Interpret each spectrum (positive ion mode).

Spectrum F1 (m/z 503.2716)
{"x": [116.071, 148.061, 157.134, 162.076, 197.129, 215.139, 225.124, 243.134, 244.138, 248.113, 261.145, 277.191, 305.186, 361.198], "ab": [116, 417, 64, 148, 131, 591, 172, 843, 67, 244, 999, 93, 115, 117], "ann": ["C5H10NO2+", "C5H10NO4+", "C8H17N2O+", "C6H12NO4+", "C10H17N2O2+", "C10H19N2O3+", "C11H17N2O3+", "C11H19N2O4+", "", "C10H18NO6+", "C11H21N2O5+", "C16H25N2O2+", "C17H25N2O3+ (loss of C5H14N2O6)", "C16H29N2O7+ (loss of C6H10N2O2)"]}
Likely formula C22H38N4O9 ([M+H]+, ion C22H39N4O9+). Class: Polypeptides. (p = 0.97). RT = 137 s

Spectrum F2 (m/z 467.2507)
{"x": [114.092, 144.066, 155.118, 172.061, 183.113, 185.129, 223.108, 265.119, 279.171, 283.129, 284.133, 296.197, 354.167, 467.251], "ab": [28, 50, 47, 42, 93, 146, 44, 76, 96, 999, 63, 99, 177, 118], "ann": ["", "C6H10NO3+", "C8H15N2O+", "C7H10NO4+", "C9H15N2O2+", "C9H17N2O2+", "C11H15N2O3+", "C13H17N2O4+", "C15H23N2O3+ (loss of C7H12N2O4)", "C13H19N2O5+ (loss of C9H16N2O2)", "", "C15H26N3O3+ (loss of C7H9NO4)", "C16H24N3O6+ (loss of C6H11NO)", "C22H35N4O7+ (precursor)"]}
Ion formula C22H35N4O7+; adduct and structure open. (p = 0.93). RT = 147 s

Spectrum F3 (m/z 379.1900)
{"x": [131.064, 149.075, 154.087, 175.054, 213.106, 231.117, 232.120, 249.127, 250.131, 261.127, 303.138, 343.169, 361.180, 362.183], "ab": [28, 312, 469, 165, 30, 613, 43, 999, 73, 66, 29, 39, 671, 91], "ann": ["", "C5H13N2OS+", "C8H12NO2+", "", "", "C10H19N2O2S+ (loss of C6H12O4)", "", "C10H21N2O3S+ (loss of C6H10O3)", "", "C11H21N2O3S+ (loss of C5H10O3)", "", "", "C16H29N2O5S+ (loss of H2O)", ""]}
Likely formula C16H30N2O6S ([M+H]+, ion C16H31N2O6S+). (p = 0.98). RT = 151 s

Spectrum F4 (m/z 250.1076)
{"x": [148.076, 153.139, 162.092, 190.086, 191.090, 208.097, 209.101, 209.129, 232.097, 250.108], "ab": [83, 21, 31, 999, 65, 683, 44, 289, 142, 113], "ann": ["C9H10NO+ (loss of C4H6O3)", "", "", "C11H12NO2+ (loss of C2H4O2)", "", "C11H14NO3+ (loss of C2H2O)", "", "", "C13H14NO3+ (loss of H2O)", "C13H16NO4+ (precursor)"]}
Ion formula C13H16NO4+; adduct and structure open. (p = 0.97). RT = 152 s

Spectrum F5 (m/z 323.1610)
{"x": [144.066, 159.081, 159.091, 170.060, 176.107, 180.102, 218.118, 219.122, 235.144, 246.113, 281.150, 305.150, 306.181, 323.161], "ab": [515, 133, 26, 68, 58, 42, 999, 69, 97, 26, 178, 83, 22, 111], "ann": ["C6H10NO3+ (loss of C10H13NO2)", "C11H11O+ (loss of C5H12N2O4)", "", "C11H8NO+ (loss of C5H15NO4)", "C11H14NO+ (loss of C5H9NO4)", "C10H14NO2+ (loss of C6H9NO3)", "C13H16NO2+ (loss of C3H7NO3)", "", "C13H19N2O2+ (loss of C3H4O3)", "", "C14H21N2O4+ (loss of C2H2O)", "C16H21N2O4+ (loss of H2O)", "", "C16H23N2O5+ (precursor)"]}
Formula only (level 4): C16H22N2O5, [M+H]+. RT = 155 s

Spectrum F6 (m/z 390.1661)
{"x": [138.092, 181.098, 245.129, 246.133, 247.108, 255.113, 293.114, 344.161, 347.160, 348.106, 353.150, 373.140, 374.144, 390.167], "ab": [86, 364, 243, 67, 70, 129, 271, 132, 74, 152, 84, 999, 95, 524], "ann": ["C8H12NO+", "C9H13N2O2+", "C14H17N2O2+ (loss of C5H7NO4)", "", "C13H15N2O3+ (loss of C6H9NO3)", "C15H15N2O2+ (loss of C4H9NO4)", "C14H17N2O5+ (loss of C5H7NO)", "C18H22N3O4+ (loss of CH2O2)", "C18H23N2O5+ (loss of HNCO)", "", "", "C19H21N2O6+ (loss of NH3)", "", "C19H24N3O6+ (precursor)"]}
Ion formula C19H24N3O6+; adduct and structure open. (p = 0.99). RT = 159 s

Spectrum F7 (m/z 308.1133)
{"x": [114.055, 120.081, 148.076, 160.061, 166.087, 194.081, 198.092, 216.102, 234.113, 244.097, 262.108, 263.111, 290.103, 308.113], "ab": [54, 140, 180, 64, 92, 76, 104, 654, 218, 169, 999, 73, 94, 158], "ann": ["C5H8NO2+ (loss of C10H10O4)", "C8H10N+ (loss of C7H8O6)", "C9H10NO+ (loss of C6H8O5)", "C6H10NO4+ (loss of C9H8O2)", "C9H12NO2+ (loss of C6H6O4)", "C10H12NO3+ (loss of C5H6O3)", "C13H12NO+ (loss of C2H6O5)", "C13H14NO2+ (loss of C2H4O4)", "C13H16NO3+ (loss of C2H2O3)", "C14H14NO3+ (loss of CH2O2 + H2O)", "C14H16NO4+ (loss of CH2O2)", "", "C15H16NO5+ (loss of H2O)", "C15H18NO6+ (precursor)"]}
Likely formula C15H17NO6 ([M+H]+, ion C15H18NO6+). (p = 0.92). RT = 163 s

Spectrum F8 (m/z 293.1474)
{"x": [120.081, 128.071, 138.053, 169.098, 180.041, 180.066, 196.095, 197.099, 247.119, 275.049, 293.148], "ab": [19, 12, 248, 9, 10, 13, 445, 16, 37, 10, 999], "ann": ["C8H10N+ (loss of C5H12NNaO4)", "", "C5H9NNaO2+ (loss of C8H13NO2)", "", "", "", "C8H15NNaO3+ (loss of C5H7NO)", "", "", "", "C13H22N2NaO4+ (precursor)"]}
Likely formula C13H22N2O4 ([M+Na]+, ion C13H22N2NaO4+). (p = 0.98). RT = 164 s.
Chance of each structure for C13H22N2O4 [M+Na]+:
- CCC(C)C(NC(C)=O)C(=O)N1CCCC1C(=O)O (in silico), p=6%
- CC(=O)NC(CC(C)C)C(=O)N1CCCC1C(=O)O, p=4%
- none of these, p=90%

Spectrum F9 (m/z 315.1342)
{"x": [116.071, 239.082, 283.108, 284.112, 315.133], "ab": [120, 46, 999, 105, 33], "ann": ["C5H10NO2+ (loss of C12H9NO2)", "C14H11N2O2+ (loss of C3H8O2)", "C16H15N2O3+ (loss of CH4O)", "", "C17H19N2O4+ (precursor)"]}
Ion formula C17H19N2O4+; adduct and structure open. (p = 1.00). RT = 164 s

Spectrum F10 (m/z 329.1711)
{"x": [116.071, 117.074, 184.133, 186.113, 212.128, 214.108, 226.180, 230.139, 231.143], "ab": [999, 33, 39, 308, 25, 30, 43, 419, 20], "ann": ["C5H10NO2+", "", "", "C9H16NO3+ (loss of C6H9NO3)", "", "", "C13H24NO2+ (loss of C2HNO4)", "C11H20NO4+ (loss of C4H5NO2)", ""]}
Likely formula C15H24N2O6 ([M+H]+, ion C15H25N2O6+). (p = 0.94). RT = 165 s.
Chance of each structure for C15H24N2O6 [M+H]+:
- CCC(C)C(NC(=O)CCC(=O)O)C(=O)N1CCCC1C(=O)O (in silico), p=16%
- CC(C)CC(NC(=O)CC(O)C=O)C(=O)N1CCCC1C(=O)O, p=5%
- none of these, p=79%

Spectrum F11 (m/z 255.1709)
{"x": [112.112, 130.123, 131.126, 137.096, 140.107, 159.113, 166.123, 191.972, 194.118, 209.165, 227.176, 237.160, 238.163, 255.171], "ab": [24, 786, 20, 22, 20, 21, 159, 39, 58, 113, 82, 424, 25, 999], "ann": ["", "C7H16NO+ (loss of C6H7NO2)", "", "", "", "", "C10H16NO+ (loss of C3H7NO2)", "", "C11H16NO2+ (loss of C2H7NO)", "C12H21N2O+ (loss of CH2O2)", "C12H23N2O2+ (loss of CO)", "C13H21N2O2+ (loss of H2O)", "", "C13H23N2O3+ (precursor)"]}
Likely formula C13H22N2O3 ([M+H]+, ion C13H23N2O3+). (p = 0.76). RT = 166 s

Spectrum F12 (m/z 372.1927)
{"x": [116.071, 120.081, 128.071, 132.081, 200.128, 201.139, 202.142, 228.124, 229.134, 230.138, 257.129, 258.133, 275.139, 372.192], "ab": [64, 36, 253, 289, 50, 999, 87, 57, 552, 46, 522, 38, 282, 84], "ann": ["C5H10NO2+", "", "C6H10NO2+", "C9H10N+", "C10H18NO3+ (loss of C10H8N2O)", "C13H17N2+ (loss of C7H9NO4)", "", "C11H18NO4+ (loss of C9H8N2)", "C14H17N2O+ (loss of C6H9NO3)", "", "C15H17N2O2+ (loss of C5H9NO2)", "", "C15H19N2O3+ (loss of C5H7NO)", "C20H26N3O4+ (precursor)"]}
Likely formula C20H25N3O4 ([M+H]+, ion C20H26N3O4+). (p = 0.98). RT = 167 s

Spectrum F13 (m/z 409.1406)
{"x": [176.071, 204.066, 215.139, 270.116, 299.118, 317.129, 327.114, 331.109, 333.124, 345.124, 346.127, 363.135, 391.130, 409.140], "ab": [187, 280, 136, 98, 201, 124, 99, 115, 460, 999, 151, 516, 197, 659], "ann": ["C10H10NO2+", "C11H10NO3+", "", "", "C20H15N2O+ (loss of C2H6O5)", "C20H17N2O2+ (loss of C2H4O4)", "C21H15N2O2+ (loss of CH6O4)", "C20H15N2O3+ (loss of C2H6O3)", "C20H17N2O3+ (loss of C2H4O3)", "C21H17N2O3+ (loss of CH2O2 + H2O)", "", "C21H19N2O4+ (loss of CH2O2)", "C22H19N2O5+ (loss of H2O)", "C22H21N2O6+ (precursor)"]}
Likely formula C22H20N2O6 ([M+H]+, ion C22H21N2O6+). (p = 0.94). RT = 169 s

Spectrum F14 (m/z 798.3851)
{"x": [116.071, 199.108, 227.103, 243.134, 338.136, 340.187, 441.199, 441.235, 469.230, 470.234, 538.252, 554.284, 584.256, 584.295], "ab": [122, 145, 909, 203, 82, 763, 97, 170, 999, 101, 77, 86, 87, 136], "ann": ["C5H10NO2+", "C9H15N2O3+", "", "", "", "", "", "", "", "", "", "", "C25H38N5O11+", ""]}
Likely formula C35H55N7O14 ([M+H]+, ion C35H56N7O14+). (p = 0.98). RT = 173 s

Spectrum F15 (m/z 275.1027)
{"x": [100.039, 101.024, 112.039, 118.065, 130.050, 130.065, 140.034, 157.076, 158.045, 158.060, 175.087, 229.098, 257.092, 258.096], "ab": [79, 138, 999, 160, 255, 113, 539, 138, 302, 168, 268, 122, 559, 41], "ann": ["C4H6NO2+ (loss of C10H9NO2)", "C4H5O3+ (loss of C10H10N2O)", "C5H6NO2+ (loss of C9H9NO2)", "C8H8N+ (loss of C6H7NO4)", "C5H8NO3+ (loss of C9H7NO)", "C9H8N+ (loss of C5H7NO4)", "C6H6NO3+ (loss of C8H9NO)", "C10H9N2+ (loss of C4H6O4)", "C6H8NO4+ (loss of C8H7N)", "C10H8NO+ (loss of C4H7NO3)", "C10H11N2O+ (loss of C4H4O3)", "C13H13N2O2+ (loss of CH2O2)", "C14H13N2O3+ (loss of H2O)", ""]}
Likely formula C14H14N2O4 ([M+H]+, ion C14H15N2O4+). (p = 0.98). RT = 173 s.
Chance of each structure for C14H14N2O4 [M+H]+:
- O=C(O)CCC(=O)NCC(=O)c1c[nH]c2ccccc12 (in silico), p=22%
- none of these, p=78%

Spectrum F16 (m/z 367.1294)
{"x": [122.060, 130.050, 160.076, 162.055, 188.071, 192.048, 202.017, 204.066, 228.066, 238.054, 258.077, 349.119, 350.122, 367.129], "ab": [313, 193, 148, 102, 269, 99, 110, 358, 197, 175, 141, 999, 132, 264], "ann": ["C7H8NO+", "C5H8NO3+", "C10H10NO+", "C9H8NO2+", "C11H10NO2+ (loss of C9H9NO3)", "", "", "C11H10NO3+ (loss of C9H9NO2)", "C13H10NO3+ (loss of C7H9NO2)", "", "C14H12NO4+ (loss of C6H7NO)", "C20H17N2O4+ (loss of H2O)", "", "C20H19N2O5+ (precursor)"]}
Likely formula C20H18N2O5 ([M+H]+, ion C20H19N2O5+). (p = 0.92). RT = 179 s

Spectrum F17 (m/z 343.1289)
{"x": [147.068, 150.055, 156.081, 170.060, 178.050, 184.076, 202.086, 212.071, 213.078, 214.087, 230.081, 307.108, 325.119, 343.129], "ab": [385, 48, 94, 220, 63, 876, 193, 999, 94, 57, 495, 77, 229, 760], "ann": ["C9H9NO+•", "C8H8NO2+ (loss of C10H11NO3)", "C11H10N+ (loss of C7H9NO5)", "C11H8NO+ (loss of C7H11NO4)", "C9H8NO3+ (loss of C9H11NO2)", "C12H10NO+ (loss of C6H9NO4)", "C12H12NO2+ (loss of C6H7NO3)", "C13H10NO2+ (loss of C5H9NO3)", "", "C13H12NO2+ (loss of C5H7NO3)", "C13H12NO3+ (loss of C5H7NO2)", "C18H15N2O3+ (loss of 2 H2O)", "C18H17N2O4+ (loss of H2O)", "C18H19N2O5+ (precursor)"]}
Level 4: C18H18N2O5 | [M+H]+. RT = 186 s

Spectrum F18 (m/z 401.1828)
{"x": [116.071, 117.074, 128.107, 132.081, 159.092, 160.095, 169.076, 187.087, 188.090, 258.124, 268.108, 285.124, 286.118, 302.151], "ab": [999, 27, 55, 24, 963, 58, 23, 592, 39, 23, 49, 76, 65, 22], "ann": ["C5H10NO2+", "", "C7H14NO+", "", "C10H11N2+", "", "", "C11H11N2O+", "", "", "C15H14N3O2+ (loss of C5H11NO3)", "C16H17N2O3+ (loss of C4H8N2O2)", "C15H16N3O3+ (loss of C5H9NO2)", ""]}
Likely formula C20H24N4O5 ([M+H]+, ion C20H25N4O5+). (p = 0.99). RT = 188 s.
Chance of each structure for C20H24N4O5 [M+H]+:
- CC(=O)NCC(=O)NC(Cc1c[nH]c2ccccc12)C(=O)N1CCCC1C(=O)O (in silico), p=24%
- none of these, p=76%

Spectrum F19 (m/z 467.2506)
{"x": [144.066, 155.118, 169.097, 183.113, 185.129, 197.092, 214.119, 265.119, 279.171, 283.129, 284.132, 296.197, 354.167, 467.251], "ab": [49, 48, 46, 89, 169, 66, 86, 68, 94, 999, 69, 101, 171, 117], "ann": ["C6H10NO3+", "C8H15N2O+", "C8H13N2O2+", "C9H15N2O2+", "C9H17N2O2+", "C9H13N2O3+", "C9H16N3O3+", "C13H17N2O4+", "C15H23N2O3+ (loss of C7H12N2O4)", "C13H19N2O5+ (loss of C9H16N2O2)", "", "C15H26N3O3+ (loss of C7H9NO4)", "C16H24N3O6+ (loss of C6H11NO)", "C22H35N4O7+ (precursor)"]}
Ion formula C22H35N4O7+; adduct and structure open. (p = 0.93). RT = 190 s

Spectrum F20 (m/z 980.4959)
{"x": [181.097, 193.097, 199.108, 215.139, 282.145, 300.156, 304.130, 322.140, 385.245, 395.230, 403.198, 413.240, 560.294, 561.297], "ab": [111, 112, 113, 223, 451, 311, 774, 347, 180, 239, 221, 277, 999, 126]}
Unknown. RT = 193 s

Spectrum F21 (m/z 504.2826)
{"x": [159.092, 173.129, 184.076, 188.071, 201.124, 202.127, 205.097, 229.098, 230.101, 242.150, 255.171, 300.192, 304.166, 305.170], "ab": [48, 428, 31, 162, 999, 61, 361, 120, 43, 44, 88, 78, 330, 33], "ann": ["C10H11N2+", "C8H17N2O2+", "", "C11H10NO2+", "C9H17N2O3+", "", "C11H13N2O2+", "C13H13N2O2+", "", "C11H20N3O3+", "C13H23N2O3+", "C14H26N3O4+", "C16H22N3O3+", ""]}
Likely formula C25H37N5O6 ([M+H]+, ion C25H38N5O6+). (p = 0.91). RT = 205 s.
Chance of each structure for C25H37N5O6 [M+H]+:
- CC(C)C(NC(=O)C(N)C(C)O)C(=O)NC(C(=O)NC(Cc1c[nH]c2ccccc12)C(=O)O)C(C)C (in silico), p=9%
- CC(C)CC(NC(=O)C(N)CO)C(=O)NC(C(=O)NC(Cc1c[nH]c2ccccc12)C(=O)O)C(C)C (in silico), p=3%
- none of these, p=88%

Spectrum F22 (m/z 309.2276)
{"x": [101.096, 115.076, 117.091, 118.095, 120.081, 123.081, 158.118, 175.133, 246.113, 250.144, 251.126], "ab": [26, 44, 999, 35, 21, 30, 25, 157, 37, 36, 21], "ann": ["", "C6H11O2+ (loss of C9H22O4)", "C6H13O2+ (loss of C9H20O4)", "", "", "", "", "C9H19O3+ (loss of C6H14O3)", "", "", ""]}
Likely formula C15H32O6 ([M+H]+, ion C15H33O6+). (p = 0.97). RT = 207 s.
Chance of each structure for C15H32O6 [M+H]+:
- PPG (5), CC(O)COC(C)COC(C)COC(C)COC(C)CO, p=20%
- OCCCOCCCOCCCOCCCOCCCO, p=10%
- CC(O)COCC(C)OC(C)COCC(C)OC(C)CO, p=8%
- CC(O)COC(C)COCC(C)OCC(C)OCC(C)O, p=5%
- CC(O)COCC(C)OCC(C)OCC(C)OCC(C)O (in silico), p=3%
- none of these, p=54%

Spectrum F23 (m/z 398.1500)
{"x": [180.034, 198.045, 210.045, 248.097, 266.107, 267.111, 382.140, 398.150], "ab": [69, 158, 218, 147, 999, 61, 54, 239], "ann": ["C6H6N5S+", "C6H8N5OS+", "C7H8N5OS+ (loss of C9H16O4)", "C11H14N5S+ (loss of C5H10O5)", "C11H16N5OS+ (loss of C5H8O4)", "", "", "C16H24N5O5S+ (precursor)"]}
Likely formula C16H23N5O5S ([M+H]+, ion C16H24N5O5S+). (p = 0.93). RT = 208 s.
Chance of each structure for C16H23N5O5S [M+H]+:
- 2-Methylthioribosyl-trans-zeatin, CSc1nc(NCC=C(C)CO)c2ncn(C3OC(CO)C(O)C3O)c2n1, p=8%
- CC(C)=CCNc1nc(S(C)=O)nc2c1ncn2C1OC(CO)C(O)C1O (in silico), p=4%
- none of these, p=88%

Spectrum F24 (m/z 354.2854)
{"x": [100.112, 115.076, 116.071, 117.091, 133.086, 175.133, 183.186, 193.144, 211.181, 233.175, 239.176, 251.186, 309.228, 310.232], "ab": [60, 44, 60, 999, 42, 422, 126, 91, 199, 61, 67, 60, 408, 37], "ann": ["", "C6H11O2+", "", "C6H13O2+", "C6H13O3+", "C9H19O3+ (loss of C8H21NO3)", "", "C9H21O4+ (loss of C8H19NO2)", "", "", "", "C12H27O5+ (loss of C5H13NO)", "C15H33O6+ (loss of C2H7N)", ""]}
Likely formula C17H36O6 ([M+NH4]+, ion C17H40NO6+). (p = 0.94). RT = 208 s.
Chance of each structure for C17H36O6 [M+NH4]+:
- CCOCC(C)OCC(C)OCC(C)OCC(C)OCC(C)O, p=43%
- CCOC(C)COC(C)COC(C)COC(C)COC(C)CO, p=11%
- CCOCCCOCCCOCCCOCCCOCCCO (in silico), p=3%
- none of these, p=43%

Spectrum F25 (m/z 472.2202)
{"x": [130.065, 132.102, 143.118, 159.092, 170.060, 189.124, 239.082, 284.103, 285.107, 296.103, 313.130, 325.150, 341.125, 454.209], "ab": [234, 150, 110, 66, 114, 135, 53, 999, 93, 281, 369, 44, 285, 87], "ann": ["C9H8N+", "C6H14NO2+", "C7H15N2O+", "C10H11N2+", "C11H8NO+", "C8H17N2O3+", "C14H11N2O2+", "C15H14N3O3+ (loss of C8H16N2O3)", "", "C16H14N3O3+ (loss of C7H16N2O3)", "C16H17N4O3+ (loss of C7H13NO3)", "C14H21N4O5+ (loss of C9H9NO)", "C17H17N4O4+ (loss of C6H13NO2)", "C23H28N5O5+ (loss of H2O)"]}
Likely formula C23H29N5O6 ([M+H]+, ion C23H30N5O6+). (p = 0.99). RT = 213 s

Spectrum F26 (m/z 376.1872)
{"x": [120.081, 121.084, 141.102, 166.087, 167.090, 169.097, 211.108, 212.112, 230.139], "ab": [999, 45, 163, 475, 22, 77, 842, 52, 66], "ann": ["C8H10N+", "", "C7H13N2O+", "C9H12NO2+", "", "C8H13N2O2+", "C10H15N2O3+ (loss of C9H11NO2)", "", "C11H20NO4+ (loss of C8H6N2O)"]}
Likely formula C19H25N3O5 ([M+H]+, ion C19H26N3O5+). (p = 0.97). RT = 219 s.
Chance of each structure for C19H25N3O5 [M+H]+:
- CC(C)CC1NC(=O)C(CC(=O)NC(Cc2ccccc2)C(=O)O)NC1=O (in silico), p=22%
- none of these, p=78%

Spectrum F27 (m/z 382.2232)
{"x": [114.055, 198.076, 318.207, 364.213, 365.216], "ab": [40, 78, 215, 999, 117], "ann": ["", "C9H12NO4+ (loss of C11H20O2)", "C19H28NO3+ (loss of CH2O2 + H2O)", "C20H30NO5+ (loss of H2O)", ""]}
Best ion formula, uncertain: C20H32NO6+. (p = 0.88). RT = 228 s

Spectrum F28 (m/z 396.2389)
{"x": [212.092, 318.207, 378.228, 379.231], "ab": [28, 140, 999, 138], "ann": ["", "C19H28NO3+ (loss of C2H6O3)", "C21H32NO5+ (loss of H2O)", ""]}
Best ion formula, uncertain: C21H34NO6+. (p = 0.74). RT = 234 s

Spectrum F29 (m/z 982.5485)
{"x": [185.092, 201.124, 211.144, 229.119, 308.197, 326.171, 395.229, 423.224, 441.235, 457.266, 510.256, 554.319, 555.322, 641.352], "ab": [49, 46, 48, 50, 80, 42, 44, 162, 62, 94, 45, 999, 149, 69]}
No confident match or formula. RT = 245 s

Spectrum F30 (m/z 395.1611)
{"x": [118.065, 130.065, 131.069, 144.081, 160.076, 172.076, 173.079, 190.086, 191.090, 202.087, 230.082, 232.097, 248.092, 260.092], "ab": [162, 846, 39, 215, 31, 740, 49, 999, 72, 42, 42, 31, 176, 35], "ann": ["C8H8N+", "C9H8N+", "", "C10H10N+", "", "C11H10NO+", "", "C11H12NO2+", "", "C12H12NO2+ (loss of C10H11NO3)", "C13H12NO3+ (loss of C9H11NO2)", "", "C13H14NO4+ (loss of C9H9NO)", ""]}
Likely formula C22H22N2O5 ([M+H]+, ion C22H23N2O5+). (p = 0.94). RT = 255 s.
Chance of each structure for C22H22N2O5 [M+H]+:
- O=C(O)C(O)Cc1c(C(c2c[nH]c3ccccc23)C(O)CO)[nH]c2ccccc12 (in silico), p=13%
- none of these, p=87%

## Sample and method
Species: Streptomyces sp.
Instrument: Q Exactive
Study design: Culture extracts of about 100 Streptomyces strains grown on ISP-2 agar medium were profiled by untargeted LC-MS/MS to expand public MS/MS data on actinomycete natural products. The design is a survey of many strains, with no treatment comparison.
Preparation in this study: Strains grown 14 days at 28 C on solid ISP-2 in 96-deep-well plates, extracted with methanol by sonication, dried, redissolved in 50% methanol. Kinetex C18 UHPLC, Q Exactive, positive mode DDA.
Sample metadata: method: C18 reversed phase, positive mode DDA, Q Exactive; medium: ISP-2 agar; time: 14 days; extract: methanol; material: culture extract
Study: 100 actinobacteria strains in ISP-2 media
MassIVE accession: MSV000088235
